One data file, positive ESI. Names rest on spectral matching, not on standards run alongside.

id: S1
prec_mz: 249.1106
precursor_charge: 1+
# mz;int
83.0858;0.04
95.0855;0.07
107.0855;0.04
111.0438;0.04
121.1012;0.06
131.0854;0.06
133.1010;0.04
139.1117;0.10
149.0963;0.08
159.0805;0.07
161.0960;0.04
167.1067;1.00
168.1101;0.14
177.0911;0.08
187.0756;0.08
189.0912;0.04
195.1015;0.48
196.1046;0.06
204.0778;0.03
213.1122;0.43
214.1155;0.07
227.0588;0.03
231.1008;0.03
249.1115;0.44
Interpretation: Composition C14H17O4+; not identified further. RT 155 s.
Peak formulas, by exact mass: 249.1115 precursor; 195.1015 C11H15O3+ (C3H2O lost); 187.0756 C12H11O2+ (C2H6O2 lost); 177.0911 C11H13O2+ (C3H4O2 lost); 167.1067 C10H15O2+ (C4H2O2 lost); 161.0960 C11H13O+ (C3H4O3 lost); 159.0805 C11H11O+ (C3H6O3 lost); 149.0963 C10H13O+; 131.0854 C10H11+; 121.1012 C9H13+; 95.0855 C7H11+

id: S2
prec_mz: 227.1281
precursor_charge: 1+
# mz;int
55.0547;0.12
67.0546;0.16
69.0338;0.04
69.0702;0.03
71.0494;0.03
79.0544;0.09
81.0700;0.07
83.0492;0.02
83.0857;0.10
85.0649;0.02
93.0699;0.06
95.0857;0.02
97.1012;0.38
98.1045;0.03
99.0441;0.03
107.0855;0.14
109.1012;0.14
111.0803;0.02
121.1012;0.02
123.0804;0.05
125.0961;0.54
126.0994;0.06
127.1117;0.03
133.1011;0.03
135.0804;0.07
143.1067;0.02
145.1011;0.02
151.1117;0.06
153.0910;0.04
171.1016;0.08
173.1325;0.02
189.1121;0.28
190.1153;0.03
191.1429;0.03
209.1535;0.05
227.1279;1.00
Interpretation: Composition C12H19O4+; not identified further. RT 156 s.
Peak formulas, by exact mass: 227.1279 precursor; 189.1121 C9H17O4+ (C3H2 lost); 171.1016 C9H15O3+ (C3H4O lost); 153.0910 C9H13O2+ (C3H6O2 lost); 151.1117 C10H15O+ (C2H4O3 lost); 143.1067 C8H15O2+ (C4H4O2 lost); 135.0804 C9H11O+ (C3H8O3 lost); 133.1011 C10H13+ (C2H6O4 lost); 127.1117 C8H15O+; 125.0961 C8H13O+; 123.0804 C8H11O+; 111.0803 C7H11O+; 109.1012 C8H13+; 107.0855 C8H11+; 99.0441 C5H7O2+; 97.1012 C7H13+; 95.0857 C7H11+; 93.0699 C7H9+; 85.0649 C5H9O+; 83.0857 C6H11+; 83.0492 C5H7O+; 81.0700 C6H9+; 79.0544 C6H7+; 71.0494 C4H7O+; 69.0702 C5H9+; 69.0338 C4H5O+; 67.0546 C5H7+; 55.0547 C4H7+

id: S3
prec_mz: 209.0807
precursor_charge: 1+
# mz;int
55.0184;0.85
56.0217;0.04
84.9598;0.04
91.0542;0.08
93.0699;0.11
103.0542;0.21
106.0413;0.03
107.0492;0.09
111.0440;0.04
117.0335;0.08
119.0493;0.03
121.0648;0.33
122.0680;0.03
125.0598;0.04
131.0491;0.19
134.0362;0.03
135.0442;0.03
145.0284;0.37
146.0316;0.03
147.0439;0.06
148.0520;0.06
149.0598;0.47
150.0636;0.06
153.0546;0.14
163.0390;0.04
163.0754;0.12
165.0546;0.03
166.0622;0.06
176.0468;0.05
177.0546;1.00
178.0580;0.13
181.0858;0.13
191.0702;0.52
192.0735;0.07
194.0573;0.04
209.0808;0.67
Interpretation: Sinapaldehyde, C11H12O4, [M+H]+, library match (level 2). SMILES COc1cc(C=CC=O)cc(OC)c1O No standard was run, so an isomer is possible. RT 161 s.
Peak formulas, by exact mass: 209.0808 precursor; 191.0702 C11H11O3+ (H2O lost); 177.0546 C10H9O3+ feruloyl acylium; 153.0546 C8H9O3+ from *c1cc(OC)c(O)c(OC)c1; 149.0598 C9H9O2+ (C2H4O2 lost); 147.0439 C9H7O2+ coumaroyl acylium; 145.0284 C9H5O2+ (C2H8O2 lost); 131.0491 C9H7O+ (C2H6O3 lost); 121.0648 C8H9O+ (C3H4O3 lost); 119.0493 C8H7O+ (C3H6O3 lost); 117.0335 C8H5O+ (C3H8O3 lost); 107.0492 C7H7O+; 103.0542 C8H7+; 93.0699 C7H9+; 91.0542 C7H7+ benzyl/tropylium; 55.0184 C3H3O+

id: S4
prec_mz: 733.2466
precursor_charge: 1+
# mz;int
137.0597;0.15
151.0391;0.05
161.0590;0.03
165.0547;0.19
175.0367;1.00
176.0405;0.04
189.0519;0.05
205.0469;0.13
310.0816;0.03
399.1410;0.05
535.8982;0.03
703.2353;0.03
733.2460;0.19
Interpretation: No confident match or formula. RT 162 s.

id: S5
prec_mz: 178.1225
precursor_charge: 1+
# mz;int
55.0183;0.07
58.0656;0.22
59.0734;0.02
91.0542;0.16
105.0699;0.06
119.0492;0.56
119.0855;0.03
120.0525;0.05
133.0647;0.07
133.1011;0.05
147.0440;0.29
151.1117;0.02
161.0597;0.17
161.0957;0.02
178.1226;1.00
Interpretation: Composition C11H16NO+; not identified further. RT 164 s.
Ranked candidates for C11H16NO [M]+: (2-formylphenyl)methyl-trimethylazanium, C[N+](C)(C)Cc1ccccc1C=O, p=0.16; trimethyl(phenacyl)azanium, C[N+](C)(C)CC(=O)c1ccccc1, p=0.09; (3-formylphenyl)methyl-trimethylazanium, C[N+](C)(C)Cc1cccc(C=O)c1, p=0.06; none of these, p=0.69
Peak formulas, by exact mass: 178.1226 precursor; 161.0957 C11H13O+ (NH3 lost); 133.1011 C10H13+ (CH3NO lost); 133.0647 C9H9O+ (C2H7N lost); 119.0855 C9H11+ (C2H5NO lost); 119.0492 C8H7O+ (C3H9N lost); 105.0699 C8H9+ (C3H7NO lost); 91.0542 C7H7+ (C4H9NO lost); 58.0656 C3H8N+; 55.0183 C3H3O+

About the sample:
Sample origin: Mus musculus
MS platform: Q Exactive
Study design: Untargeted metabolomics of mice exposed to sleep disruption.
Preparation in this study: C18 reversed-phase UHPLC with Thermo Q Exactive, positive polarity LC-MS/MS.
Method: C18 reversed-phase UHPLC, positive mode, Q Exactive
Strain: C57BL/6N
Treatment: sleep disruption (group not specified)
Study: ONR MouseStudy
Tags: Sleep disruption
